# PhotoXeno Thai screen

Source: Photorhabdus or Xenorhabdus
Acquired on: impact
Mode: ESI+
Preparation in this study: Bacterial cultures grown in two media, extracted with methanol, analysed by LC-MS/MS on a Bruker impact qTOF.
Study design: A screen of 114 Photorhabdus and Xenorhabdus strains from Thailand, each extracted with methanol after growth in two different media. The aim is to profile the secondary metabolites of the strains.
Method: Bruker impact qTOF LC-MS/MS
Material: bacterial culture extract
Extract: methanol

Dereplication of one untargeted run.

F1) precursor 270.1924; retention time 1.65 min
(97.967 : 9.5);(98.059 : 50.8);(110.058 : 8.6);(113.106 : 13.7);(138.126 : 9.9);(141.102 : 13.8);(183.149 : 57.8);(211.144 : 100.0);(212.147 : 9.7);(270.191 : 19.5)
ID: Likely formula C12H23N5O2 ([M+H]+, ion C12H24N5O2+). Class: Carboxylic acids and derivatives.
Structure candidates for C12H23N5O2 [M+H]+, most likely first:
cyclo(L-Leu-Arg), CC(C)CC1NC(=O)C(CCCNC(=N)N)NC1=O: 0.44
CCC(C)C1NC(=O)C(CCCNC(=N)N)NC1=O (in silico): 0.07
something else: 0.49
Peak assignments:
m/z 98.059 C5H8NO+
m/z 110.058 C6H8NO+
m/z 113.106 C6H13N2+
m/z 138.126 C9H16N+
m/z 141.102 C7H13N2O+
m/z 183.149 C10H19N2O+ loss of C2H5N3O
m/z 211.144 C11H19N2O2+ loss of CH5N3
m/z 270.191 C12H24N5O2+ (precursor)

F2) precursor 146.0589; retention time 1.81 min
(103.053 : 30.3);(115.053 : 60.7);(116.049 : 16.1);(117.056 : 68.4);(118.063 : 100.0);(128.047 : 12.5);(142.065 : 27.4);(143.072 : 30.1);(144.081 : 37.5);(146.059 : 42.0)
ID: The ion is C9H8NO+. Possibly formed in the source.
Peak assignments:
m/z 103.053 C8H7+ loss of HNCO
m/z 116.049 C8H6N+ loss of CH2O
m/z 118.063 C8H8N+ loss of CO
m/z 128.047 C9H6N+ loss of H2O
m/z 146.059 C9H8NO+ (precursor)

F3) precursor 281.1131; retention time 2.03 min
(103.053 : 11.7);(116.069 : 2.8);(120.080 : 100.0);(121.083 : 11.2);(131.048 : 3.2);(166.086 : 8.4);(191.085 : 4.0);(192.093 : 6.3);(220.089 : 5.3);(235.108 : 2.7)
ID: Likely formula C13H16N2O5 ([M+H]+, ion C13H17N2O5+).
Peak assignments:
m/z 103.053 C8H7+
m/z 120.080 C8H10N+
m/z 166.086 C9H12NO2+

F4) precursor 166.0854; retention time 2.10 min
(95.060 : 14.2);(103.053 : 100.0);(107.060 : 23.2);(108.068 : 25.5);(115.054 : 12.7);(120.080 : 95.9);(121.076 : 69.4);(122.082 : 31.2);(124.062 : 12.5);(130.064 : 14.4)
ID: The ion is C9H12NO2+. Possibly formed in the source.
Peak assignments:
m/z 103.053 C8H7+ loss of CH5NO2
m/z 120.080 C8H10N+ loss of CH2O2
m/z 130.064 C9H8N+ loss of 2 H2O

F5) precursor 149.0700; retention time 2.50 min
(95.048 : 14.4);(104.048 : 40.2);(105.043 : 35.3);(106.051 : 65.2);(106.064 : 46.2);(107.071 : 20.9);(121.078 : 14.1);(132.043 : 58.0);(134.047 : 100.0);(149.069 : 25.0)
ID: The ion is C8H9N2O+.
Peak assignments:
m/z 95.048 C6H7O+ loss of C2H2N2
m/z 104.048 C7H6N+ loss of CH3NO
m/z 105.043 C6H5N2+ loss of C2H4O
m/z 106.064 C7H8N+ loss of HNCO
m/z 132.043 C8H6NO+ loss of NH3
m/z 149.069 C8H9N2O+ (precursor)

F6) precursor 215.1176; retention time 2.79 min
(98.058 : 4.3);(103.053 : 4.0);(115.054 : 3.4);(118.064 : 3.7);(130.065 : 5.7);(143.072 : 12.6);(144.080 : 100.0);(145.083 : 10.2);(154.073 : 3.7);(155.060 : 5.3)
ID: Likely formula C13H14N2O ([M+H]+, ion C13H15N2O+).
Structure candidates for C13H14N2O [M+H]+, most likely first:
C3 1 N-Acyl Tryptamine, C=CC(=O)NCCc1c[nH]c2ccccc12: 0.13
something else: 0.87
Peak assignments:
m/z 98.058 C5H8NO+
m/z 103.053 C8H7+
m/z 130.065 C9H8N+ loss of C4H7NO
m/z 144.080 C10H10N+ loss of C3H5NO
m/z 155.060 C10H7N2+ loss of C3H8O

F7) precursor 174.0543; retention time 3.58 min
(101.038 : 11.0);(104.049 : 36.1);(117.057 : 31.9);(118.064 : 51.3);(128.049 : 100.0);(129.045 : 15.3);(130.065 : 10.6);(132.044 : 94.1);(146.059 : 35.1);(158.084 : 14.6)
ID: The ion is C10H8NO2+.
Structure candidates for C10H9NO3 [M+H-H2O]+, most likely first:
(2-oxo-2,3-dihydro-1H-indol-3-yl)acetic acid, O=C(O)CC1C(O)=Nc2ccccc21: 0.30
something else: 0.70
Peak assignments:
m/z 101.038 C8H5+ loss of C2H3NO2
m/z 104.049 C7H6N+ loss of C3H2O2
m/z 118.064 C8H8N+ loss of C2O2
m/z 128.049 C9H6N+ loss of CH2O2
m/z 130.065 C9H8N+ loss of CO2
m/z 132.044 C8H6NO+ loss of C2H2O
m/z 146.059 C9H8NO+ loss of CO

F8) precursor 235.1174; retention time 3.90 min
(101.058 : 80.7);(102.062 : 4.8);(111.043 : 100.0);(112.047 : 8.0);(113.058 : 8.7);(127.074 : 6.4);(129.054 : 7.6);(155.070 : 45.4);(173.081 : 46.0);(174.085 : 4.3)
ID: Level 4: C11H11N3O2 | [M+NH4]+.
Peak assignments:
m/z 101.058 C5H9O2+
m/z 111.043 C6H7O2+
m/z 113.058 C6H9O2+
m/z 127.074 C7H11O2+
m/z 173.081 C9H9N4+ loss of C2H6O2

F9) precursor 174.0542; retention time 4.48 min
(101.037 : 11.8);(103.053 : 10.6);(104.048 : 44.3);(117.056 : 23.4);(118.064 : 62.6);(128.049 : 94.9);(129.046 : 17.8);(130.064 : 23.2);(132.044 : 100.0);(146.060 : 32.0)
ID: The ion is C10H8NO2+.
Structure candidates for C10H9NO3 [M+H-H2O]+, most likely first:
(2-oxo-2,3-dihydro-1H-indol-3-yl)acetic acid, O=C(O)CC1C(O)=Nc2ccccc21: 0.30
something else: 0.70
Peak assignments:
m/z 101.037 C8H5+ loss of C2H3NO2
m/z 103.053 C8H7+ loss of C2HNO2
m/z 104.048 C7H6N+ loss of C3H2O2
m/z 118.064 C8H8N+ loss of C2O2
m/z 128.049 C9H6N+ loss of CH2O2
m/z 130.064 C9H8N+ loss of CO2
m/z 132.044 C8H6NO+ loss of C2H2O
m/z 146.060 C9H8NO+ loss of CO

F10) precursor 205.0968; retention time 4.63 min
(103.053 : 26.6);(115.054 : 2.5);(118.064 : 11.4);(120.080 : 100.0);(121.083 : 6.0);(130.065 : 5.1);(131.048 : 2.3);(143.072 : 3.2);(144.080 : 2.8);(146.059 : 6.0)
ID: Likely formula C11H12N2O2 ([M+H]+, ion C11H13N2O2+).
Structure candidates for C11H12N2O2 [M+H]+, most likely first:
O=C1CNC(=O)C(Cc2ccccc2)N1: 0.32
3-[(1S)-1-amino-2-phenylethyl]-4H-1,2-oxazol-5-one, NC(Cc1ccccc1)C1=NOC(=O)C1: 0.04
something else: 0.64
Peak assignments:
m/z 103.053 C8H7+
m/z 118.064 C8H8N+ loss of C3H5NO2
m/z 120.080 C8H10N+ loss of C3H3NO2
m/z 130.065 C9H8N+ loss of C2H5NO2
m/z 146.059 C9H8NO+ loss of C2H5NO

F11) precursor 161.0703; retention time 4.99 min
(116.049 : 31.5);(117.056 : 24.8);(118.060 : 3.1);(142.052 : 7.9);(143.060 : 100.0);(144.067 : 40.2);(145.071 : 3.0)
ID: Likely formula C9H8N2O ([M+H]+, ion C9H9N2O+).
Peak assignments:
m/z 116.049 C8H6N+ loss of CH3NO
m/z 143.060 C9H7N2+ loss of H2O

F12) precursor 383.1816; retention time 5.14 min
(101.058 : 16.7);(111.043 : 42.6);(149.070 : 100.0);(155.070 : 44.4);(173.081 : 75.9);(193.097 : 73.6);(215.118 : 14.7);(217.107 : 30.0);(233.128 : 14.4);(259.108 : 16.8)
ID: Likely formula C18H26N2O7 ([M+H]+, ion C18H27N2O7+).
Peak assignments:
m/z 101.058 C5H9O2+
m/z 111.043 C6H7O2+
m/z 149.070 C8H9N2O+
m/z 155.070 C8H11O3+
m/z 173.081 C8H13O4+
m/z 193.097 C10H13N2O2+
m/z 215.118 C13H15N2O+
m/z 217.107 C10H17O5+
m/z 233.128 C13H17N2O2+

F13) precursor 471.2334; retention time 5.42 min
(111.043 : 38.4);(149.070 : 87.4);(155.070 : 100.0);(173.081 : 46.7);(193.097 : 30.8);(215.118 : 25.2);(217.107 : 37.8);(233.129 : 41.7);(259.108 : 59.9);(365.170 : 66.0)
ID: Likely formula C22H34N2O9 ([M+H]+, ion C22H35N2O9+).
Peak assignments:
m/z 111.043 C6H7O2+
m/z 149.070 C8H9N2O+
m/z 155.070 C8H11O3+
m/z 173.081 C8H13O4+
m/z 193.097 C10H13N2O2+
m/z 215.118 C13H15N2O+
m/z 217.107 C10H17O5+
m/z 365.170 C18H25N2O6+

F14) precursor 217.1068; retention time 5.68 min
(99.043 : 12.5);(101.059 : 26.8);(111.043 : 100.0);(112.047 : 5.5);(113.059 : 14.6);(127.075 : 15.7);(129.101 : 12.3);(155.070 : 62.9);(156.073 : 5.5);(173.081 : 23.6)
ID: The ion is best explained as C9H14N4NaO+.

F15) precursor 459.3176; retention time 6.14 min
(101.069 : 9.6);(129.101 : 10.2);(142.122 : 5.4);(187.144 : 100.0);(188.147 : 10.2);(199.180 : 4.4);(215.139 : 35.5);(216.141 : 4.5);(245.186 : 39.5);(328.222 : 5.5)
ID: Likely formula C22H42N4O6 ([M+H]+, ion C22H43N4O6+).
Peak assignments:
m/z 101.069 C4H9N2O+
m/z 142.122 C8H16NO+
m/z 187.144 C9H19N2O2+
m/z 199.180 C11H23N2O+
m/z 215.139 C10H19N2O3+

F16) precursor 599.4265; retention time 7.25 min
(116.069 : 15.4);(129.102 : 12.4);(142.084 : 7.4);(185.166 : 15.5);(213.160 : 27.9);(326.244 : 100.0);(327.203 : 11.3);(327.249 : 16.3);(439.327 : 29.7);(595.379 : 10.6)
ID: Likely formula C33H54N6O4 ([M+H]+, ion C33H55N6O4+). Class: Carboxylic acids and derivatives.
Structure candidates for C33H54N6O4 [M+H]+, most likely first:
Rhabdopeptide I, CNC(C(=O)NC(C(=O)N(C)C(C(=O)N(C)C(C(=O)NCCc1c[nH]c2ccccc12)C(C)C)C(C)C)C(C)C)C(C)C: 0.53
CC(C)C(N)C(=O)N(C)C(C(=O)N(C)C(C(=O)N(C)C(C(=O)NCCc1c[nH]c2ccccc12)C(C)C)C(C)C)C(C)C (in silico): 0.03
something else: 0.44
Peak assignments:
m/z 116.069 C5H10NO2+
m/z 142.084 C7H12NO2+
m/z 213.160 C11H21N2O2+

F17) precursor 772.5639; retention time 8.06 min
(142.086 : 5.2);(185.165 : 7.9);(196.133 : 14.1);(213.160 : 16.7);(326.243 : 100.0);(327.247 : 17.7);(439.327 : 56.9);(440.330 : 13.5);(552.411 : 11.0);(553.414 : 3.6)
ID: Likely formula C42H73N7O6 ([M+H]+, ion C42H74N7O6+).
Structure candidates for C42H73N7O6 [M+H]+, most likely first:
Rhabdopeptide O, CNC(C(=O)NC(C(=O)N(C)C(C(=O)N(C)C(C(=O)NC(C(=O)N(C)C(C(=O)NCCc1ccccc1)C(C)C)C(C)C)C(C)C)C(C)C)C(C)C)C(C)C: 0.12
CNC(C(=O)NC(C(=O)N(C)C(C(=O)N(C)C(C(=O)N(C)C(C(=O)NC(C(=O)NCCc1ccccc1)C(C)C)C(C)C)C(C)C)C(C)C)C(C)C)C(C)C (in silico): 0.06
something else: 0.82
Peak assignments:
m/z 142.086 C7H12NO2+
m/z 185.165 C10H21N2O+
m/z 196.133 C11H18NO2+
m/z 213.160 C11H21N2O2+

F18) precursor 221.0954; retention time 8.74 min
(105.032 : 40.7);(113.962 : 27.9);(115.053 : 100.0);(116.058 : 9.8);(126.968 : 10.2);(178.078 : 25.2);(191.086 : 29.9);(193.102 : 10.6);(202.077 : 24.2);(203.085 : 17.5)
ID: The ion is C16H13O+.
Peak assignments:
m/z 105.032 C7H5O+
m/z 115.053 C9H7+
m/z 191.086 C15H11+ loss of CH2O
m/z 193.102 C15H13+ loss of CO
m/z 203.085 C16H11+ loss of H2O

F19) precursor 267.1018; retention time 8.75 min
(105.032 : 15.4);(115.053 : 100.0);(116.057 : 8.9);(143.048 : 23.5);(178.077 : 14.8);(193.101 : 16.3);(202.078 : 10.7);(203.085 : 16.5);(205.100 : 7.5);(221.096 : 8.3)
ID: The ion is C17H15O3+.
Peak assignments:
m/z 105.032 C7H5O+
m/z 115.053 C9H7+
m/z 143.048 C10H7O+
m/z 193.101 C15H13+ loss of C2H2O3
m/z 203.085 C16H11+ loss of CH2O2 + H2O
m/z 205.100 C16H13+ loss of CH2O3
m/z 221.096 C16H13O+ loss of CH2O2

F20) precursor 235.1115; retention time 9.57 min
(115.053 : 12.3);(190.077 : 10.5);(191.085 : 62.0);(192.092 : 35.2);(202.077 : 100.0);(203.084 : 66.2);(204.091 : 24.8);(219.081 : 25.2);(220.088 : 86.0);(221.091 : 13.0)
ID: The ion is C17H15O+.
Peak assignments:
m/z 115.053 C9H7+
m/z 191.085 C15H11+ loss of C2H4O
m/z 203.084 C16H11+ loss of CH4O
m/z 219.081 C16H11O+ loss of CH4

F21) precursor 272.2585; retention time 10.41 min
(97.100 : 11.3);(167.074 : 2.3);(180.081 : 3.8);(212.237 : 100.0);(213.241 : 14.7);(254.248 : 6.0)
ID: Likely formula C16H33NO2 ([M+H]+, ion C16H34NO2+).
Structure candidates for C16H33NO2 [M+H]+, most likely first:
N-(3-hydroxytetradecan-2-yl)acetamide, CCCCCCCCCCCC(O)C(C)NC(C)=O: 0.18
CCCCCCCCCCCC(OC(C)=O)C(C)N (in silico): 0.06
CC(=O)NCCCCCCCCCCCC(C)(C)O (in silico): 0.03
something else: 0.73
Peak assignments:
m/z 97.100 C7H13+
m/z 212.237 C14H30N+ loss of C2H4O2
m/z 254.248 C16H32NO+ loss of H2O

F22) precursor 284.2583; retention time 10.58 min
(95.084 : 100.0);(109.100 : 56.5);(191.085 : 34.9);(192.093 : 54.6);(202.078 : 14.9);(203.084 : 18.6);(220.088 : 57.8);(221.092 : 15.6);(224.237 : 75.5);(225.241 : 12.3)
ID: The ion is C17H34NO2+.
Peak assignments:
m/z 95.084 C7H11+
m/z 109.100 C8H13+
m/z 224.237 C15H30N+ loss of C2H4O2

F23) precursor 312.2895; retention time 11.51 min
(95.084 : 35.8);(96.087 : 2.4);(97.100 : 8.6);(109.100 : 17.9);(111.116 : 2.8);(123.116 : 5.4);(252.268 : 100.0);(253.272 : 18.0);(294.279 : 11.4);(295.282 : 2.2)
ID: Ion formula probably C19H38NO2+.
Peak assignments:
m/z 95.084 C7H11+
m/z 97.100 C7H13+
m/z 109.100 C8H13+
m/z 123.116 C9H15+
m/z 252.268 C17H34N+ loss of C2H4O2
m/z 294.279 C19H36NO+ loss of H2O

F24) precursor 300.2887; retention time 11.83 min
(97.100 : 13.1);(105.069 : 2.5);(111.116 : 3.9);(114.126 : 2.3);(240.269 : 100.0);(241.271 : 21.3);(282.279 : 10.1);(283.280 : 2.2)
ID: Likely formula C18H37NO2 ([M+H]+, ion C18H38NO2+).
Structure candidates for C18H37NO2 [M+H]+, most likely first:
N-[(2S,3R)-3-hydroxyhexadecan-2-yl]acetamide, CCCCCCCCCCCCCC(O)C(C)NC(C)=O: 0.22
N-(16-hydroxyhexadecyl)acetamide, CC(=O)NCCCCCCCCCCCCCCCCO: 0.18
N-(2-hydroxyhexadecan-6-yl)acetamide, CCCCCCCCCCC(CCCC(C)O)NC(C)=O: 0.03
something else: 0.57
Peak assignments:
m/z 97.100 C7H13+
m/z 240.269 C16H34N+ loss of C2H4O2
m/z 282.279 C18H36NO+ loss of H2O

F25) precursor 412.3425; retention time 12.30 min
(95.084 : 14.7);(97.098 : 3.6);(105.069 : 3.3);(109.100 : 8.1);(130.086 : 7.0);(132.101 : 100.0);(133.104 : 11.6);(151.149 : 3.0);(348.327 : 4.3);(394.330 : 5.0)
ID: The ion is C24H46NO4+.
Peak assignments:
m/z 95.084 C7H11+
m/z 109.100 C8H13+
m/z 130.086 C6H12NO2+
m/z 132.101 C6H14NO2+
m/z 348.327 C23H42NO+ loss of CH2O2 + H2O
m/z 394.330 C24H44NO3+ loss of H2O
